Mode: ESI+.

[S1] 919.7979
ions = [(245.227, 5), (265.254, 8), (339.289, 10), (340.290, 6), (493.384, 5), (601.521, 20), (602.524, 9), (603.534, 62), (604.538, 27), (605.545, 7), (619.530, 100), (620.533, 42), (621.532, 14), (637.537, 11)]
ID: Composition C57H107O8+; not identified further. Retention 9.8 min.
Assigned peaks: 245.227 C18H29+ | 265.254 C18H33O+ | 339.289 C21H39O3+ | 493.384 C37H49+ | 601.521 C39H69O4+ | 603.534 C39H71O4+ | 619.530 C39H71O5+

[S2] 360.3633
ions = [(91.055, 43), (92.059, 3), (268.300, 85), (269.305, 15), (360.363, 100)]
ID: [M]+ of C25H46N: Cetalkonium, CCCCCCCCCCCCCCCC[N+](C)(C)Cc1ccccc1, or an isomer much like it. Retention 8.2 min.
Structure candidates for C25H46N [M]+, most likely first: Cetalkonium, CCCCCCCCCCCCCCCC[N+](C)(C)Cc1ccccc1, p=0.97 | none of these, p=0.03
Assigned peaks: 91.055 C7H7+ | 268.300 C18H38N+ loss of C7H8 | 360.363 C25H46N+ precursor

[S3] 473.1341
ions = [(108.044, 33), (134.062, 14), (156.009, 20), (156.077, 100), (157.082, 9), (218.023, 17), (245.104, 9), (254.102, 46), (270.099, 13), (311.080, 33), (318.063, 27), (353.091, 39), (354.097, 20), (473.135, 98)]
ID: Ion C18H25N4O9S+, likely [M+H]+ of C18H24N4O9S; structure open. Retention 3.7 min.
Structure candidates for C18H24N4O9S [M+H]+, most likely first: COc1cc(NS(=O)(=O)c2ccc(NC3OC(CO)C(O)C(O)C3O)cc2)nc(OC)n1 (in silico), p=0.18 | none of these, p=0.82
Assigned peaks: 108.044 C6H6NO+ | 156.077 C6H10N3O2+ | 245.104 C12H13N4O2+ | 254.102 C12H16NO5+ | 270.099 C12H16NO6+ | 354.097 C11H20N3O8S+ loss of C7H5NO | 473.135 C18H25N4O9S+ precursor

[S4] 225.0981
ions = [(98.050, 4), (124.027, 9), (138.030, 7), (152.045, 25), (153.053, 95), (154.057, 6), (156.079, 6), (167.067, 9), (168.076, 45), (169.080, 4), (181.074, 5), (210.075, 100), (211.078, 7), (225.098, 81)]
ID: Ion C9H13N4O3+, likely [M+H]+ of C9H12N4O3; structure open. Likely class: Imidazopyrimidines. Retention 1.8 min.
Structure candidates for C9H12N4O3 [M+H]+, most likely first: Theacrine, Cn1c(=O)c2c(n(C)c1=O)n(C)c(=O)n2C, p=0.30 | 8-methoxy-1,3,9-trimethylpurine-2,6-dione, COc1nc2c(=O)n(C)c(=O)n(C)c2n1C, p=0.14 | 8-methoxy-1,3,7-trimethylpurine-2,6-dione, COc1nc2c(c(=O)n(C)c(=O)n2C)n1C, p=0.10 | 6,8-dimethoxy-3,9-dimethylpurin-2-one, COc1nc(=O)n(C)c2c1nc(OC)n2C, p=0.04 | none of these, p=0.42
Assigned peaks: 138.030 C5H4N3O2+ loss of C4H9NO | 152.045 C6H6N3O2+ loss of C3H7NO | 153.053 C6H7N3O2+• | 168.076 C7H10N3O2+ loss of C2H3NO | 210.075 C8H10N4O3+• | 225.098 C9H13N4O3+ precursor

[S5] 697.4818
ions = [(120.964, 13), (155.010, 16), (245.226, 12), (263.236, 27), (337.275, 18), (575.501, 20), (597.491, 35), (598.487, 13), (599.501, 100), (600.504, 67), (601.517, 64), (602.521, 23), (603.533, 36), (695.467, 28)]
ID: Ion C39H70O8P+, likely [M+H]+ of C39H69O8P; structure open. Likely class: Glycerophospholipids. Retention 9.9 min.
Assigned peaks: 155.010 C3H8O5P+ | 245.226 C18H29+ | 263.236 C18H31O+ | 337.275 C21H37O3+ | 597.491 C39H65O4+ loss of H5O4P | 599.501 C39H67O4+ loss of H3PO4 | 601.517 C39H69O4+ loss of HO4P

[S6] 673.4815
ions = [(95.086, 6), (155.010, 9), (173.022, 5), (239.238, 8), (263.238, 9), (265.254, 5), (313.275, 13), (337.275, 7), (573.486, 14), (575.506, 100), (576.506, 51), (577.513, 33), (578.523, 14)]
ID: Ion C37H70O8P+, likely [M+H]+ of C37H69O8P; structure open. Retention 10.0 min.
Assigned peaks: 95.086 C7H11+ | 155.010 C3H8O5P+ | 173.022 C3H10O6P+ | 239.238 C16H31O+ | 263.238 C18H31O+ | 313.275 C19H37O3+ | 337.275 C21H37O3+ | 573.486 C37H65O4+ loss of H5O4P | 575.506 C37H67O4+ loss of H3PO4

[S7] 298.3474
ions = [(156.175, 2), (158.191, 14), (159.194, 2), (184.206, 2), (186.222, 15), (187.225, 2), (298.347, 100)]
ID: Composition C20H44N+; not identified further. Retention 7.3 min.
Assigned peaks: 156.175 C10H22N+ loss of C10H22 | 158.191 C10H24N+ loss of C10H20 | 184.206 C12H26N+ loss of C8H18 | 186.222 C12H28N+ loss of C8H16 | 298.347 C20H44N+ precursor

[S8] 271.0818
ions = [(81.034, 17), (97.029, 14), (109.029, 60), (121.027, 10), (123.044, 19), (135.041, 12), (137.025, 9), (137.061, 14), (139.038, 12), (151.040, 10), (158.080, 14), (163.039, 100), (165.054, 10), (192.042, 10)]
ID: Composition C12H15O7+; not identified further. Retention 0.4 min.
Assigned peaks: 81.034 C5H5O+ loss of C7H10O6 | 97.029 C5H5O2+ loss of C7H10O5 | 109.029 C6H5O2+ loss of C6H10O5 | 123.044 C7H7O2+ loss of C5H8O5 | 139.038 C7H7O3+ loss of C5H8O4 | 151.040 C8H7O3+ loss of C4H8O4 | 163.039 C9H7O3+ loss of C3H8O4 | 165.054 C9H9O3+ loss of C3H6O4

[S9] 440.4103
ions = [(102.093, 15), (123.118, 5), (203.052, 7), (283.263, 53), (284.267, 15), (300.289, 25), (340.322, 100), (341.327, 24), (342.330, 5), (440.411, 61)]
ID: Ion C27H54NO3+, likely [M+H]+ of C27H53NO3; structure open. Retention 7.8 min.
Structure candidates for C27H53NO3 [M+H]+, most likely first: CCCCCCCCCCCCCCCC(=O)OCCN1C(C)(C)CC(O)CC1(C)C (in silico), p=0.20 | none of these, p=0.80
Assigned peaks: 123.118 C9H15+ | 283.263 C18H35O2+ loss of C9H19NO | 300.289 C18H38NO2+ loss of C9H16O | 340.322 C21H42NO2+ loss of C6H12O | 440.411 C27H54NO3+ precursor

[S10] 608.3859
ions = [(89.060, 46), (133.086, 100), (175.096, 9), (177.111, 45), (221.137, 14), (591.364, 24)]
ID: Best structure, with high confidence: HO-PEG13-OH, OCCOCCOCCOCCOCCOCCOCCOCCOCCOCCOCCOCCOCCO (C26H54O14, [M+NH4]+). Retention 3.9 min.
Structure candidates for C26H54O14 [M+NH4]+, most likely first: HO-PEG13-OH, OCCOCCOCCOCCOCCOCCOCCOCCOCCOCCOCCOCCOCCO, p=0.93 | none of these, p=0.07
Assigned peaks: 89.060 C4H9O2+ (*CCOCCO) | 133.086 C6H13O3+ (*CCOCCOCCO) | 175.096 C8H15O4+

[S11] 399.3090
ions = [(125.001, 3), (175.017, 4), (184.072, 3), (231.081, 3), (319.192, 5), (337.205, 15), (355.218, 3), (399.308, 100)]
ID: Not annotated. Retention 8.2 min.

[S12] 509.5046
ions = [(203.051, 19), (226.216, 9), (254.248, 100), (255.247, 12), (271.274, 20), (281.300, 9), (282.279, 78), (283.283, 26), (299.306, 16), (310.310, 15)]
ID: Ion C32H65N2O2+, likely [M+H]+ of C32H64N2O2; structure open. Likely class: Fatty Acyls. Retention 11.2 min.
Structure candidates for C32H64N2O2 [M+H]+, most likely first: N-[2-(tetradecanoylamino)ethyl]hexadecanamide, CCCCCCCCCCCCCCCC(=O)NCCNC(=O)CCCCCCCCCCCCC, p=0.50 | none of these, p=0.50
Assigned peaks: 226.216 C14H28NO+ | 254.248 C16H32NO+ | 271.274 C16H35N2O+ | 282.279 C18H36NO+ | 299.306 C18H39N2O+ | 310.310 C20H40NO+ loss of C12H25NO

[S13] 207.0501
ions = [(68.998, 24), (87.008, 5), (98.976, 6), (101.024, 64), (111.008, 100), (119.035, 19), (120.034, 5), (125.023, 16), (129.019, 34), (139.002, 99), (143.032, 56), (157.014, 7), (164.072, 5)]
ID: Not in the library, but it fragments like Citric acid (O=C(O)CC(O)(CC(=O)O)C(=O)O) offset by +14.0157 = +CH2. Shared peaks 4, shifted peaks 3. That gives C7H10O7 ([M+H]+). Likely change: one more CH2 (methylated form or homolog). The formula is firmer than the structure. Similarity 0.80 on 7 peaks. Retention 0.5 min.
Assigned peaks: 68.998 C3HO2+ loss of C4H10O5 | 87.008 C3H3O3+ loss of C4H8O4 | 101.024 C4H5O3+ loss of C3H6O4 | 111.008 C5H3O3+ loss of C2H8O4 | 125.023 C6H5O3+ loss of CH6O4 | 129.019 C5H5O4+ loss of C2H6O3 | 157.014 C6H5O5+ loss of CH6O2

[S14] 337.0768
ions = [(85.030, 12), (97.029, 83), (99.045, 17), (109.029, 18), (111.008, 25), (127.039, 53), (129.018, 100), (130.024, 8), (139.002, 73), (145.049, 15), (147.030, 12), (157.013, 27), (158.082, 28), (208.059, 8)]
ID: Composition C12H17O11+; not identified further. Retention 0.4 min.
Assigned peaks: 97.029 C5H5O2+ | 109.029 C6H5O2+ | 111.008 C5H3O3+ | 127.039 C6H7O3+ | 129.018 C5H5O4+ | 145.049 C6H9O4+ loss of C6H8O7 | 147.030 C5H7O5+ loss of C7H10O6 | 157.013 C6H5O5+ loss of C6H12O6

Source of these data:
Source given for the study: food metagenome
Instrument: maXis
Extract: ethanol
Method: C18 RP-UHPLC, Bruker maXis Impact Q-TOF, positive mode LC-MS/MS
Material: food and beverage
Project: Global Foodomics dataset 3500
Keywords: food
MassIVE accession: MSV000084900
